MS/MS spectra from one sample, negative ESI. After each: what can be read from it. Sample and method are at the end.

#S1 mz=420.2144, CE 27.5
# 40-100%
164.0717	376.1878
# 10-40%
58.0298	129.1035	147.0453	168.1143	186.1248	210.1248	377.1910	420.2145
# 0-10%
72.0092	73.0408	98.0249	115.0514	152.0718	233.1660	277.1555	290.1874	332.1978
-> Likely formula C21H31N3O6 ([M-H]-, ion C21H30N3O6-). Estimated probability 1.00.
Structure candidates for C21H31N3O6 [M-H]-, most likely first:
0.11 CC(=O)NC(C(=O)NC(CC(C)C)C(=O)NC(Cc1ccccc1)C(=O)O)C(C)O (in silico)
0.05 CCC(C)C(NC(=O)C(NC(C)=O)C(C)O)C(=O)NC(Cc1ccccc1)C(=O)O (in silico)
0.84 something else

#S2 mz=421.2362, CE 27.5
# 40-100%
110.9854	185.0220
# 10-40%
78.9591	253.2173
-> Fragment formulas: 185.0220 C4H10O6P-, 110.9854 CH4O4P-, 78.9591 O3P-. Likely formula C20H39O7P ([M-H]-, ion C20H38O7P-). Estimated probability 0.93.
Structure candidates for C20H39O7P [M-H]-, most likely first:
0.17 CCCCCCC=CCCCCCCCC(=O)OCC(O)COP(=O)(O)OC (in silico)
0.83 something else

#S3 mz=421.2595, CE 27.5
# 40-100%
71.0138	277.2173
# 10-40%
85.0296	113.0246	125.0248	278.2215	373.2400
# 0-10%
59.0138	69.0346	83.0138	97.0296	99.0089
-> Peaks explained: 373.2400 C23H33O4-, 277.2173 C18H29O2-, 125.0248 C6H5O3-, 113.0246 C5H5O3-, 85.0296 C4H5O2-, 71.0138 C3H3O2-. Likely formula C24H38O6 ([M-H]-, ion C24H37O6-). Estimated probability 0.97.

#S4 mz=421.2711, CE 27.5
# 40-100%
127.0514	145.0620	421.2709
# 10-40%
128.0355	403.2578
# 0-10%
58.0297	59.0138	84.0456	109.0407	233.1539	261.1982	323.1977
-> Assigned ions: 145.0620 C5H9N2O3-, 127.0514 C5H7N2O2-. Likely formula C23H38N2O5 ([M-H]-, ion C23H37N2O5-). Estimated probability 0.93.

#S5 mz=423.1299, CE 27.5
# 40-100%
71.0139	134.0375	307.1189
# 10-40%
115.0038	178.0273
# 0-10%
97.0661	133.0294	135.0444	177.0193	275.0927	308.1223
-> Likely formula C20H24O10 ([M-H]-, ion C20H23O10-). Estimated probability 0.86.

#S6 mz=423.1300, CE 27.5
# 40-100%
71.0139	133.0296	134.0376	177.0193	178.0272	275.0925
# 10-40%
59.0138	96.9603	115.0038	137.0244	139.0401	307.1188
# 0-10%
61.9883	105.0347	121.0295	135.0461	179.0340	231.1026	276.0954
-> Likely formula C20H24O10 ([M-H]-, ion C20H23O10-). Estimated probability 0.85.

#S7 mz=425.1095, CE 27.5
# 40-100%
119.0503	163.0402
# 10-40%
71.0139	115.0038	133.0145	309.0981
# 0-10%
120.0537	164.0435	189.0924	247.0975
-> Best ion formula, uncertain: C19H21O11-. Estimated probability 0.60.

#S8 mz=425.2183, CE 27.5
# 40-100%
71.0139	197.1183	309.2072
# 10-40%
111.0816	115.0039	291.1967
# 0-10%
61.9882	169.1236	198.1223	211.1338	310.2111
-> The ion is C22H33O8-. Estimated probability 0.95.

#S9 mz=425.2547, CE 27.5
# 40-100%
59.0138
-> The ion is C23H37O7-. Estimated probability 0.97.

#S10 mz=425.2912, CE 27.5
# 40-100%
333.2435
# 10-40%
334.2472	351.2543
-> Assigned ions: 351.2543 C21H35O4-, 333.2435 C21H33O3-. Best ion formula, uncertain: C24H41O6-. Estimated probability 0.74.

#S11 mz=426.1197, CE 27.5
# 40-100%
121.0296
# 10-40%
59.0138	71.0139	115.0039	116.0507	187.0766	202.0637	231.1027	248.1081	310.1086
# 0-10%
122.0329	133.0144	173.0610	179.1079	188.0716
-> Peaks explained: 310.1086 C18H16NO4-, 231.1027 C14H15O3-, 121.0296 C7H5O2-, 71.0139 C3H3O2-. Formula only (level 4): C22H21NO8, [M-H]-.

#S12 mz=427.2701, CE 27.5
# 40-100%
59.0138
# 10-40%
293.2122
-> Peaks explained: 293.2122 C18H29O3-, 59.0138 C2H3O2-. The ion is C23H39O7-. Estimated probability 1.00.

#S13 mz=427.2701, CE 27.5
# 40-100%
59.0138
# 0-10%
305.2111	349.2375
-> The ion is C23H39O7-. Estimated probability 0.98.

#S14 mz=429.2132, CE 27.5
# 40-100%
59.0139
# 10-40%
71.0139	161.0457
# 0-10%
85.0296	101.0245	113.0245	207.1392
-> Assigned ions: 161.0457 C6H9O5-, 101.0245 C4H5O3-, 71.0139 C3H3O2-, 59.0139 C2H3O2-. Likely formula C21H34O9 ([M-H]-, ion C21H33O9-). Estimated probability 0.71.

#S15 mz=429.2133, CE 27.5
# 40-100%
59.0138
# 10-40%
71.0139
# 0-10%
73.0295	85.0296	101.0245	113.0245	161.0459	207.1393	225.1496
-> Likely formula C21H34O9 ([M-H]-, ion C21H33O9-). Estimated probability 0.96.

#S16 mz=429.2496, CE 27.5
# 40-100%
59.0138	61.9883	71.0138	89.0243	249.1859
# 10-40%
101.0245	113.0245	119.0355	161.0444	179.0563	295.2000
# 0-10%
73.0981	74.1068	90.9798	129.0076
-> Peaks explained: 249.1859 C16H25O2-, 89.0243 C3H5O3-, 71.0138 C3H3O2-, 59.0138 C2H3O2-. The ion is C22H37O8-. Estimated probability 0.99.

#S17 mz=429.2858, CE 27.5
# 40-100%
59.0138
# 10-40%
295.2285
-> Best ion formula, uncertain: C23H41O7-. Estimated probability 0.67.

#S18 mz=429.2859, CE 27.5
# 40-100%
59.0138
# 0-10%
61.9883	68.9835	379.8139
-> The ion is C23H41O7-. Estimated probability 0.90.

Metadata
Species named by the depositors: Raphanus sativus
Mass spectrometer: Q Exactive
Title: Reference metabolome of Raphanus sativus, several tissues, redundant spectra removed
